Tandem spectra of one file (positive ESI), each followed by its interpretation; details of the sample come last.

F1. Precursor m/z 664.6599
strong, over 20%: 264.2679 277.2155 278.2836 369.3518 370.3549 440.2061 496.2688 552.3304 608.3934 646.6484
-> Likely formula C43H85NO3 ([M+H]+, ion C43H86NO3+). Estimated probability 0.91. It comes off at 10.7 min. Collision energy 35.

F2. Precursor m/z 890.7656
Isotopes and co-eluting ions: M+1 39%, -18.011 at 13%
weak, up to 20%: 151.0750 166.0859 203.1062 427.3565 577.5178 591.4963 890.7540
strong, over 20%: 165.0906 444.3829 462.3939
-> Unassigned. It comes off at 10.7 min. Collision energy 35.

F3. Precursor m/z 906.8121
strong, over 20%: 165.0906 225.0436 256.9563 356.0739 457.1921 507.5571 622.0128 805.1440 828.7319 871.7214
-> Unassigned. It comes off at 10.7 min. Collision energy 35.

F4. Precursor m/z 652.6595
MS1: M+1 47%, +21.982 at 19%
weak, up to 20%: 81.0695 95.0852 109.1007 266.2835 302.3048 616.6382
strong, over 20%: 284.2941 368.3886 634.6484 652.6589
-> [M+H]+ of Cer 42:0;O2, C42H85NO3; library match, given at the level the spectrum supports. Only the total of carbons and double bonds is known. Compound class: ceramide. It comes off at 10.7 min. Collision energy 35.

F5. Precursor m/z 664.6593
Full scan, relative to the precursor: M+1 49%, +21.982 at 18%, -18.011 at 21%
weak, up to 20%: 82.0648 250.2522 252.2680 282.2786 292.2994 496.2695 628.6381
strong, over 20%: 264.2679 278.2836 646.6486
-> Assigned ions: 646.6486 C43H84NO2+, 628.6381 C43H82NO+, 282.2786 C18H36NO+, 278.2836 C19H36N+, 264.2679 C18H34N+, 252.2680 C17H34N+. ceramide; Cer 18:1;O2/25:0; C43H85NO3; [M+H]+. It comes off at 10.7 min. Collision energy 35.

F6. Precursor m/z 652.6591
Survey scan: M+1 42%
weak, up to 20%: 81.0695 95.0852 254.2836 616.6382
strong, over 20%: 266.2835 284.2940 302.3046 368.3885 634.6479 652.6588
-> Assigned ions: 634.6479 C42H84NO2+, 302.3046 C18H40NO2+, 284.2940 C18H38NO+, 266.2835 C18H36N+. [M+H]+ of Cer 42:0;O2, C42H85NO3; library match, given at the level the spectrum supports. It comes off at 10.8 min. Collision energy 35.

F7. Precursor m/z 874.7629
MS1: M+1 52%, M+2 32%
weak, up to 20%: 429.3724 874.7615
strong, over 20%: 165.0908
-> Unassigned. It comes off at 10.8 min. Collision energy 35.

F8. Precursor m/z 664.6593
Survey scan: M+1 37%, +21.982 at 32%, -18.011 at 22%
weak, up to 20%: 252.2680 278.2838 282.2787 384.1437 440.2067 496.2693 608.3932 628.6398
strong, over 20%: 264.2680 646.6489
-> Peaks explained: 646.6489 C43H84NO2+, 282.2787 C18H36NO+, 278.2838 C19H36N+, 264.2680 C18H34N+. Head-group and chain ions give ceramide: Cer 18:1;O2/25:0, C43H85NO3, [M+H]+. It comes off at 10.8 min. Collision energy 35.

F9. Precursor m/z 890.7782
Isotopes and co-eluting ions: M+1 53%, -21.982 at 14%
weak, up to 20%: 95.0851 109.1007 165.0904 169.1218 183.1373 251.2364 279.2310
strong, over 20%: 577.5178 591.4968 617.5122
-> Assigned ions: 617.5122 C39H69O5+, 591.4968 C37H67O5+, 577.5178 C37H69O4+. Likely formula C55H100O7 ([M+NH4]+, ion C55H104NO7+). Likely class: Glycerolipids. Estimated probability 0.96. It comes off at 10.9 min. Collision energy 35.

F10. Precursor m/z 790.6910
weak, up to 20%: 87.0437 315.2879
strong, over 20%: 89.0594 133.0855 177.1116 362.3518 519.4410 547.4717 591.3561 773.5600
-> [M+NH4]+ of TG 46:3, C49H88O6 (rule-based lipid annotation). It comes off at 10.9 min. Collision energy 35.

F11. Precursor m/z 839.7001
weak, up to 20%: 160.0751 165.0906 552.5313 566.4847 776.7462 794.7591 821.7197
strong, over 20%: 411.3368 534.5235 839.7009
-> Unknown. It comes off at 10.9 min. Collision energy 35.

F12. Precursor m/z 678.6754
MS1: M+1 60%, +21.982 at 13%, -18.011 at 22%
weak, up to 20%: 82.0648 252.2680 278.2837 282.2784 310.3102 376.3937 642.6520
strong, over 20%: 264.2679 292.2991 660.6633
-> Peaks explained: 660.6633 C44H86NO2+, 642.6520 C44H84NO+, 376.3937 C26H50N+, 292.2991 C20H38N+, 282.2784 C18H36NO+, 264.2679 C18H34N+. Lipid: Cer 44:1;O2 (C44H87NO3, [M+H]+). Sum composition; the individual chains are not resolved. It comes off at 11.0 min. Collision energy 35.

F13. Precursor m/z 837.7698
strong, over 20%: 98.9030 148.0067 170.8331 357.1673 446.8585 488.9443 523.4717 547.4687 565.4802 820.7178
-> Unknown. It comes off at 11.0 min. Collision energy 35.

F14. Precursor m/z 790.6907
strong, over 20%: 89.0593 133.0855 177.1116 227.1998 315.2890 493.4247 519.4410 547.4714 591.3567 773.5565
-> Tentative composition C49H92NO6+. It comes off at 11.0 min. Collision energy 35.

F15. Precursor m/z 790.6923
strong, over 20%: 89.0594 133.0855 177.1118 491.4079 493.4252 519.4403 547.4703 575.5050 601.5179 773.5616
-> Tentative composition C49H92NO6+. It comes off at 11.0 min. Collision energy 35.

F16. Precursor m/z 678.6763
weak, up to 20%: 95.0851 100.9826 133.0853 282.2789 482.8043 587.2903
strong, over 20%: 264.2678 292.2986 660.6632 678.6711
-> Main product ions: 660.6632 C44H86NO2+, 292.2986 C20H38N+, 264.2678 C18H34N+, 95.0851 C7H11+. [M+H]+ of Cer 18:1;O2/26:0, C44H87NO3 (rule-based lipid annotation). Double-bond positions are not determined. It comes off at 11.1 min. Collision energy 35.

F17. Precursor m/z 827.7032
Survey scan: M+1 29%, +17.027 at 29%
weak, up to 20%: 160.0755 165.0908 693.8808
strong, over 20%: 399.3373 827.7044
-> No confident match or formula. It comes off at 11.1 min. Collision energy 35.

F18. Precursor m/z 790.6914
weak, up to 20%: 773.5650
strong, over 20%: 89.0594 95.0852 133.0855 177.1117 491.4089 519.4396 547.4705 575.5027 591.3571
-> Assigned ions: 547.4705 C35H63O4+, 519.4396 C33H59O4+, 491.4089 C31H55O4+, 95.0852 C7H11+. Tentative composition C49H92NO6+. It comes off at 11.1 min. Collision energy 35.

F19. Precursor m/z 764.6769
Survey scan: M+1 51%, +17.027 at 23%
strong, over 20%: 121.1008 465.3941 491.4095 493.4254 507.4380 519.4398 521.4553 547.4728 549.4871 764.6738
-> triacylglycerol; TG 44:2; C47H86O6; [M+NH4]+. It comes off at 11.1 min. Collision energy 35.

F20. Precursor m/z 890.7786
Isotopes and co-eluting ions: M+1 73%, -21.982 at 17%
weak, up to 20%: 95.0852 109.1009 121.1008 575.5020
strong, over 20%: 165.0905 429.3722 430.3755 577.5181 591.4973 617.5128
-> Likely formula C55H100O7 ([M+NH4]+, ion C55H104NO7+). Likely class: Glycerolipids. Estimated probability 0.95. It comes off at 11.1 min. Collision energy 35.

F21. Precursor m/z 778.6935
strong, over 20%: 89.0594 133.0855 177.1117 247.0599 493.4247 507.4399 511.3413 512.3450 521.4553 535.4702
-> triacylglycerol; TG 45:2; C48H88O6; [M+NH4]+. It comes off at 11.1 min. Collision energy 35.

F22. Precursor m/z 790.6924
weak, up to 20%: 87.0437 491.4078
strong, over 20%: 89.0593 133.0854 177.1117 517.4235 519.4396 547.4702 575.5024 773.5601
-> Tentative composition C49H92NO6+. It comes off at 11.1 min. Collision energy 35.

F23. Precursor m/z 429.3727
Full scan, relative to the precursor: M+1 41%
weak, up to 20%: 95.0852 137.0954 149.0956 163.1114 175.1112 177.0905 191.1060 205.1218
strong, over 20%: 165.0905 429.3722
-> Ion formula C29H49O2+; adduct and structure open. Likely class: Prenol lipids. Estimated probability 0.99. It comes off at 11.1 min. Collision energy 35.
Structure candidates, most likely first: Cc1c(C)c2c(c(C)c1O)C=CC(C)(CCCC(C)CCCC(C)CCCC(C)C)O2 as [M+H]+ (0.12) | Tocopherylquinone, CC1=C(C)C(=O)C(CCC(C)(O)CCCC(C)CCCC(C)CCCC(C)C)=C(C)C1=O as [M+H-H2O]+ (0.09) | Cc1c(C)c2c(c(C)c1O)CCC(C)(CCCC(C)CCCC(C)CCCC(C)(C)O)O2 as [M+H-H2O]+ (0.04) | 13-hydroxy-alpha-tocopherol, Cc1c(C)c2c(c(C)c1O)CCC(C)(CCCC(C)CCCC(C)CCCC(C)CO)O2 as [M+H-H2O]+ (0.03) | none of these (0.72)

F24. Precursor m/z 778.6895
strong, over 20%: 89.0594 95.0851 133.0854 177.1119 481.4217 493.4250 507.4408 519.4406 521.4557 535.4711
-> Likely formula C48H88O6 ([M+NH4]+, ion C48H92NO6+). Likely class: Glycerolipids. Estimated probability 0.93. It comes off at 11.2 min. Collision energy 35.

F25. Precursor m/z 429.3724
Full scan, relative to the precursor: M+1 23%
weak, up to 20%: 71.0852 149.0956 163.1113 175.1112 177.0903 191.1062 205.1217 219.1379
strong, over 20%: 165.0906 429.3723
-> Ion formula C29H49O2+; adduct and structure open. Likely class: Prenol lipids. Estimated probability 0.98. It comes off at 11.2 min. Collision energy 35.

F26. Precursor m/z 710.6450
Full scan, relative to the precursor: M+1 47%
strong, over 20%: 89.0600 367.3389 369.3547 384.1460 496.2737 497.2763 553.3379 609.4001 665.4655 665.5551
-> Unknown. It comes off at 11.2 min. Collision energy 35.

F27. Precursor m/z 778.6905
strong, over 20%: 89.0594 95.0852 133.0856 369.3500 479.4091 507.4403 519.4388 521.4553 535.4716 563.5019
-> Likely formula C48H88O6 ([M+NH4]+, ion C48H92NO6+). Estimated probability 0.94. It comes off at 11.2 min. Collision energy 35.

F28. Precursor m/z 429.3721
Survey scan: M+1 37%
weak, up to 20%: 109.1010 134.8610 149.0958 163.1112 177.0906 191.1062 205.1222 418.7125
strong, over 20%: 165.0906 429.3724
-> Ion formula C29H49O2+; adduct and structure open. Likely class: Prenol lipids. Estimated probability 0.98. It comes off at 11.3 min. Collision energy 35.

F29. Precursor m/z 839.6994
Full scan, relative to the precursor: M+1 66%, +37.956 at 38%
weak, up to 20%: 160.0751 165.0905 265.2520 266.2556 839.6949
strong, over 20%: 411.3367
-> Unknown. It comes off at 11.3 min. Collision energy 35.

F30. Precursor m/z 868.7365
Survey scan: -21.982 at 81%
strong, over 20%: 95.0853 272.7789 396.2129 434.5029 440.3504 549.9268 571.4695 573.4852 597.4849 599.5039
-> Main product ions: 597.4849 C39H65O4+, 573.4852 C37H65O4+. Ion formula C55H98NO6+; adduct and structure open. Estimated probability 1.00. It comes off at 11.3 min. Collision energy 35.

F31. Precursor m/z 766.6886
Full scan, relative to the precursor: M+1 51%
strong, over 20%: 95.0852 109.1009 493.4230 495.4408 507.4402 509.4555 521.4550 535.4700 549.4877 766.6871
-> Level 3: TG 44:1 | C47H88O6 | [M+NH4]+. Sum composition; the individual chains are not resolved. It comes off at 11.3 min. Collision energy 35.

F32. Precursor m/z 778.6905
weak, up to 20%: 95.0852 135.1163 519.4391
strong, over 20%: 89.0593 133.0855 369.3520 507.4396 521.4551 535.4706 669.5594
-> Likely formula C48H88O6 ([M+NH4]+, ion C48H92NO6+). Likely class: Glycerolipids. Estimated probability 0.93. It comes off at 11.3 min. Collision energy 35.

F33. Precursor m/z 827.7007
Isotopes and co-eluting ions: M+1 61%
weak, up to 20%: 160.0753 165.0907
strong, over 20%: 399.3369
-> No annotation. It comes off at 11.4 min. Collision energy 35.

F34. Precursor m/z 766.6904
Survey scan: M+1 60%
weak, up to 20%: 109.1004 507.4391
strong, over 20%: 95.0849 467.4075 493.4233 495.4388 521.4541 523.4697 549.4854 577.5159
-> triacylglycerol; TG 44:1; C47H88O6; [M+NH4]+. Sum composition; the individual chains are not resolved. It comes off at 11.5 min. Collision energy 35.

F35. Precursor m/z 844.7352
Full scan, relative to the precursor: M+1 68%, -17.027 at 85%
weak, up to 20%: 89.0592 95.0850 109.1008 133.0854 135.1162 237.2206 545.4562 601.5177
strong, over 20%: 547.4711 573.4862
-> triacylglycerol; TG 50:4; C53H94O6; [M+NH4]+. It comes off at 11.5 min. Collision energy 35.

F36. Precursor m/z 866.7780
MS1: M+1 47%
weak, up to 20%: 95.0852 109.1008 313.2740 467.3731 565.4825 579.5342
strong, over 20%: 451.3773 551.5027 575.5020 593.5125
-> Tentative composition C53H104NO7+. It comes off at 11.5 min. Collision energy 35.

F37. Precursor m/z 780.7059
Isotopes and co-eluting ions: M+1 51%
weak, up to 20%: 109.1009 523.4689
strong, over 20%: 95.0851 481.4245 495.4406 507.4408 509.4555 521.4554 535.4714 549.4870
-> Peaks explained: 549.4870 C35H65O4+, 535.4714 C34H63O4+, 521.4554 C33H61O4+, 509.4555 C32H61O4+, 481.4245 C30H57O4+, 95.0851 C7H11+. Level 3: TG 45:1 | C48H90O6 | [M+NH4]+. It comes off at 11.5 min. Collision energy 35.

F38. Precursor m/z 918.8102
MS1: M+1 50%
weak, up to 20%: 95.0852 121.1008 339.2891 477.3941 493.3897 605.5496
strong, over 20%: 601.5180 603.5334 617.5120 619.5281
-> Likely formula C57H104O7 ([M+NH4]+, ion C57H108NO7+). Likely class: Glycerolipids. Estimated probability 0.96. It comes off at 11.5 min. Collision energy 35.

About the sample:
Sample origin: Homo sapiens
Mass spectrometer: Obitrap ID-X Tribrid
Sample metadata: clinical group: deceased body donor; method: reversed-phase C18, positive ESI, lipidomics; time: 219 days post-mortem; decomposition stage: Skeletonised; material: tibial bone
Data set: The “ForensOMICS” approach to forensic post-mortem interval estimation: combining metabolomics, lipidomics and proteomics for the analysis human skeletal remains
